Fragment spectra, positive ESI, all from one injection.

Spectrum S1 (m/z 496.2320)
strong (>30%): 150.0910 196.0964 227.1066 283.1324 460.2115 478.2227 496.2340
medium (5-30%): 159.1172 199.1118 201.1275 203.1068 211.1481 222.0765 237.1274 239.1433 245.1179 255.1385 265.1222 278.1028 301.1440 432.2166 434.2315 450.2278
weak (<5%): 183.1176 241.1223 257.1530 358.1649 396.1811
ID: Main product ions: 478.2227 C28H32NO6+, 460.2115 C28H30NO5+, 283.1324 C18H19O3+, 227.1066 C15H15O2+, 196.0964 C10H14NO3+, 150.0910 C9H12NO+. Ion formula C28H34NO7+; adduct and structure open. Elutes at 328 s.

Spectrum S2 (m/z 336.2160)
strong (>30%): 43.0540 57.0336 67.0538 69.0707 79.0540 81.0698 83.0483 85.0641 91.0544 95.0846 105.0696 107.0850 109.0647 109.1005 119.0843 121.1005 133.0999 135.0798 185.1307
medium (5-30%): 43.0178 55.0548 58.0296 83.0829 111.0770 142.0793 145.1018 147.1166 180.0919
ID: Fragments: 119.0843 C9H11+, 105.0696 C8H9+, 95.0846 C7H11+, 85.0641 C5H9O+, 81.0698 C6H9+, 79.0540 C6H7+. Ion formula C19H30NO4+; adduct and structure open. Elutes at 327 s.

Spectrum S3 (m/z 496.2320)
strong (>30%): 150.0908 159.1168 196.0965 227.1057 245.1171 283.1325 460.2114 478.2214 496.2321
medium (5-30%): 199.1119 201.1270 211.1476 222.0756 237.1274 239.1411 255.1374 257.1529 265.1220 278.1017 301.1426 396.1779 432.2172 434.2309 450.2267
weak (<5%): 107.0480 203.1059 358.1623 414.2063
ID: Main product ions: 478.2214 C28H32NO6+, 460.2114 C28H30NO5+, 227.1057 C15H15O2+, 196.0965 C10H14NO3+. Ion formula C28H34NO7+; adduct and structure open. Elutes at 327 s.

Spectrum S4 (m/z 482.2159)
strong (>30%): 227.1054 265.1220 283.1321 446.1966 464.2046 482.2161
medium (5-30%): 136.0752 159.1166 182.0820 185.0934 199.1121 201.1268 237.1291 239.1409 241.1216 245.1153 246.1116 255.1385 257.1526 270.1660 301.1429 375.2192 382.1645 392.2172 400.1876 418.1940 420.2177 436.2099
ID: Fragments: 446.1966 C27H28NO5+, 283.1321 C18H19O3+. Ion formula C27H32NO7+; adduct and structure open. Elutes at 320 s.

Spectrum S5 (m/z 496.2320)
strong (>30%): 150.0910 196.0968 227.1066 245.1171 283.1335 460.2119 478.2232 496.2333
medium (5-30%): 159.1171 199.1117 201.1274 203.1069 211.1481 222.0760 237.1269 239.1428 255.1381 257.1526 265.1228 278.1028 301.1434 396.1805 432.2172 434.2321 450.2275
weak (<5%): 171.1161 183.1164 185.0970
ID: Ion formula C28H34NO7+; adduct and structure open. Elutes at 321 s.

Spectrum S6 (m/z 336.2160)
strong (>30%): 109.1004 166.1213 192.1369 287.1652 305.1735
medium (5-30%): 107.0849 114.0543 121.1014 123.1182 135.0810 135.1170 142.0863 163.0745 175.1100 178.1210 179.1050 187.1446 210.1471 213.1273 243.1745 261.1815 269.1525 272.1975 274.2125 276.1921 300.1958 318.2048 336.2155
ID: Fragment formulas: 305.1735 C18H25O4+, 287.1652 C18H23O3+, 109.1004 C8H13+. Ion formula probably C19H30NO4+. Elutes at 326 s.

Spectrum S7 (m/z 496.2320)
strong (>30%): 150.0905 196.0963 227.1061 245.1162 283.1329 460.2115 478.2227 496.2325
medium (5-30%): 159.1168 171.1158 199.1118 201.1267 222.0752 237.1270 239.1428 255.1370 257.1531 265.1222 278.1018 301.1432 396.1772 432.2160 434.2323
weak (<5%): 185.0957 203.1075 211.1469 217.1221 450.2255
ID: Main product ions: 478.2227 C28H32NO6+, 460.2115 C28H30NO5+, 283.1329 C18H19O3+, 245.1162 C15H17O3+, 227.1061 C15H15O2+, 196.0963 C10H14NO3+. Ion formula C28H34NO7+; adduct and structure open. Elutes at 325 s.

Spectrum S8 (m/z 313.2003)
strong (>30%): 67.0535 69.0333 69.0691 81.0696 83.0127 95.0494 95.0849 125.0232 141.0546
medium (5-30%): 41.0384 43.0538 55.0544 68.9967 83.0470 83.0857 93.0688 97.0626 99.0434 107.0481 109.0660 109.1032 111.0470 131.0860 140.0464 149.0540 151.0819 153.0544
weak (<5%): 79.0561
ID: Fragments: 141.0546 C7H9O3+, 125.0232 C6H5O3+, 95.0849 C7H11+, 81.0696 C6H9+, 69.0333 C4H5O+, 67.0535 C5H7+. Level 3: related to the [M+H]+ ion of a known compound, Cc1c(O)cc(CC(O)C(C)C(O)C(C)C)oc1=O, with +C3H6 (+42.0470 Da). So [M+H]+ of C17H28O5. Treat the relationship as a lead only. Elutes at 326 s.

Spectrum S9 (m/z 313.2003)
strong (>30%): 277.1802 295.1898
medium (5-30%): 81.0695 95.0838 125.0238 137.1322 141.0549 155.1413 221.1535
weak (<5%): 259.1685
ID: Main product ions: 295.1898 C17H27O4+, 277.1802 C17H25O3+, 141.0549 C7H9O3+, 137.1322 C10H17+, 125.0238 C6H5O3+, 81.0695 C6H9+. C17H29O5+; most likely C17H28O5 as [M+H]+. No structure assigned. Elutes at 325 s.
Chance of each structure for C17H28O5 [M+H]+: 0.18 CCCCCCCC(O)CC(O)Cc1cc(O)c(C)c(=O)o1; 0.82 not listed

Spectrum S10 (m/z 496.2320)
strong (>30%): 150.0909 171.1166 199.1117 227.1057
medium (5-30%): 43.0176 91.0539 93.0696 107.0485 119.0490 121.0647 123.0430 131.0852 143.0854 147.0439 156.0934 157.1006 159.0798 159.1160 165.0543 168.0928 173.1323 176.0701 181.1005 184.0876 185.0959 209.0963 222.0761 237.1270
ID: Assigned ions: 227.1057 C15H15O2+, 199.1117 C14H15O+, 171.1166 C13H15+, 150.0909 C9H12NO+. Ion formula C28H34NO7+; adduct and structure open. Elutes at 324 s.

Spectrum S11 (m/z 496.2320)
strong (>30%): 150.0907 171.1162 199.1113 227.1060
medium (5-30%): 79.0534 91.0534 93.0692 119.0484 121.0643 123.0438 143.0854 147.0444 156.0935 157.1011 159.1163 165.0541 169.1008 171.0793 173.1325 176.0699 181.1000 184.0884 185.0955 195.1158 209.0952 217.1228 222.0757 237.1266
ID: Peaks explained: 227.1060 C15H15O2+, 199.1113 C14H15O+, 171.1162 C13H15+, 150.0907 C9H12NO+. Ion formula C28H34NO7+; adduct and structure open. Elutes at 330 s.

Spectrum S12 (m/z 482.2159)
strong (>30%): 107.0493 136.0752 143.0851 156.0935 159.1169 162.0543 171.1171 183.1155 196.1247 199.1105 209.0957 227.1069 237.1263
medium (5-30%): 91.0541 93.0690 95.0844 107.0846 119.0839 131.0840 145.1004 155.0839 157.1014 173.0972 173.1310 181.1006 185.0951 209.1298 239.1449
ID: Assigned ions: 237.1263 C17H17O+, 199.1105 C14H15O+, 171.1171 C13H15+. Ion formula C27H32NO7+; adduct and structure open. Elutes at 332 s.

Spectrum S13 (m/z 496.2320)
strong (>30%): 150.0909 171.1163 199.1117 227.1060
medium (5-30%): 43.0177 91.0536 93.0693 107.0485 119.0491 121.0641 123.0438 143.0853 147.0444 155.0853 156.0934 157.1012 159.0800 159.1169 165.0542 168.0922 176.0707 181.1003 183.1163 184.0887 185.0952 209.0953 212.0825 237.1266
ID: Fragment formulas: 199.1117 C14H15O+, 150.0909 C9H12NO+. Ion formula C28H34NO7+; adduct and structure open. Elutes at 328 s.

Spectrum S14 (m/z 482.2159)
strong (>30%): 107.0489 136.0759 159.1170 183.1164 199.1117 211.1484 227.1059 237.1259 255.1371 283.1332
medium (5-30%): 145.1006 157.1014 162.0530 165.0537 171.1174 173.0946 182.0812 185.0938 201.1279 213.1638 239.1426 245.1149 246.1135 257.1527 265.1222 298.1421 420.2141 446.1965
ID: C27H32NO7+; most likely C27H31NO7 as [M+H]+. No structure assigned. Elutes at 331 s.

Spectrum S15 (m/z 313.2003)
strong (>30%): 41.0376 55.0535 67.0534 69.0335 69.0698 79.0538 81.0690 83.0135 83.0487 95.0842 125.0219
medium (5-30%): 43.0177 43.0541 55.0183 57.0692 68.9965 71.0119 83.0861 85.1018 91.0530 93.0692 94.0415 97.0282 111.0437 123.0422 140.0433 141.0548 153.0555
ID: Assigned ions: 69.0335 C4H5O+, 67.0534 C5H7+, 55.0535 C4H7+. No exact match. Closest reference: a known compound, Cc1c(O)cc(CC(O)C(C)C(O)C(C)C)oc1=O ([M+H]+ 271.1540), shifted by +42.0470 (+C3H6). That gives C17H28O5 ([M+H]+). The scaffold is a hypothesis. Elutes at 323 s.

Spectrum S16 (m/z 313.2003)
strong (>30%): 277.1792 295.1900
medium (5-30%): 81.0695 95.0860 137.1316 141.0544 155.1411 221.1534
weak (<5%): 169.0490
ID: Main product ions: 295.1900 C17H27O4+, 277.1792 C17H25O3+, 137.1316 C10H17+. C17H29O5+; most likely C17H28O5 as [M+H]+. No structure assigned. Elutes at 324 s.
Chance of each structure for C17H28O5 [M+H]+: 0.18 CCCCCCCC(O)CC(O)Cc1cc(O)c(C)c(=O)o1; 0.82 not listed

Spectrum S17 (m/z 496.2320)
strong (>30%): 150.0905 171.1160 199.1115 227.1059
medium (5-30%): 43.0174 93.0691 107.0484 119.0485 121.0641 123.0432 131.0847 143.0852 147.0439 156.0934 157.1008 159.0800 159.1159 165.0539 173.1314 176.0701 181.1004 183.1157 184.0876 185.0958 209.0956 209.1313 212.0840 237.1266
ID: Assigned ions: 199.1115 C14H15O+, 150.0905 C9H12NO+. Ion formula C28H34NO7+; adduct and structure open. Elutes at 325 s.

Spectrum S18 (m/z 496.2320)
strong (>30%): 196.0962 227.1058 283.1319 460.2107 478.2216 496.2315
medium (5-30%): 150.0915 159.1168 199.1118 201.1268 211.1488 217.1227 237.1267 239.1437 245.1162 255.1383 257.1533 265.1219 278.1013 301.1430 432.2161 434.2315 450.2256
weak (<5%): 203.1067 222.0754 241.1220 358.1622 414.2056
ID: Fragment formulas: 478.2216 C28H32NO6+, 196.0962 C10H14NO3+. Ion formula C28H34NO7+; adduct and structure open. Elutes at 329 s.

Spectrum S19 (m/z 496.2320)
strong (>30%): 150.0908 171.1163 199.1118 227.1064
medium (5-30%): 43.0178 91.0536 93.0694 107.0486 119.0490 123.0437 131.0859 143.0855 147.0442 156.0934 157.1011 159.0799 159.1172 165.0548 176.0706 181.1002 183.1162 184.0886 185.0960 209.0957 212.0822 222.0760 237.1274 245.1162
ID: Fragment formulas: 227.1064 C15H15O2+, 199.1118 C14H15O+, 150.0908 C9H12NO+. Ion formula C28H34NO7+; adduct and structure open. Elutes at 327 s.

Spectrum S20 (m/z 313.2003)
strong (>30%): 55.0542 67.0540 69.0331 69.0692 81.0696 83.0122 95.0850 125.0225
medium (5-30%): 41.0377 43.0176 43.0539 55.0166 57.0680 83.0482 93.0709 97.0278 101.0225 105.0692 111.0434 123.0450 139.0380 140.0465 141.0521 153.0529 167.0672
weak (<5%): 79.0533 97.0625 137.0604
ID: Assigned ions: 81.0696 C6H9+, 69.0331 C4H5O+, 67.0540 C5H7+. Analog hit: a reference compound | Cc1c(O)cc(CC(O)C(C)C(O)C(C)C)oc1=O | [M+H]+ | delta +42.0470 | +C3H6. So [M+H]+ of C17H28O5. The formula is firmer than the structure. Elutes at 324 s.

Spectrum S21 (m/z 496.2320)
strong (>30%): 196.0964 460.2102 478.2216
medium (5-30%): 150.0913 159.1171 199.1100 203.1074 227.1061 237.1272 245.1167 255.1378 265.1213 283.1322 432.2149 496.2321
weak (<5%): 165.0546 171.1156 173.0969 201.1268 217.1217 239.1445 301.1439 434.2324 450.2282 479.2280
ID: Ion formula C28H34NO7+; adduct and structure open. Elutes at 332 s.

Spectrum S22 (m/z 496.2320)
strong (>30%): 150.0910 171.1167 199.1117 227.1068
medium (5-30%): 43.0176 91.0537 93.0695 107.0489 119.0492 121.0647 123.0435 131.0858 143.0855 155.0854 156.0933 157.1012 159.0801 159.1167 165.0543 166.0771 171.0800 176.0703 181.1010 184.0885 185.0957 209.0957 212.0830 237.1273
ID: Main product ions: 227.1068 C15H15O2+, 199.1117 C14H15O+, 171.1167 C13H15+, 150.0910 C9H12NO+. Ion formula C28H34NO7+; adduct and structure open. Elutes at 318 s.

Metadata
Source: Penicillium atrosanguineum
Mass spectrometer: 6545 Q-TOF LC/MS
Preparation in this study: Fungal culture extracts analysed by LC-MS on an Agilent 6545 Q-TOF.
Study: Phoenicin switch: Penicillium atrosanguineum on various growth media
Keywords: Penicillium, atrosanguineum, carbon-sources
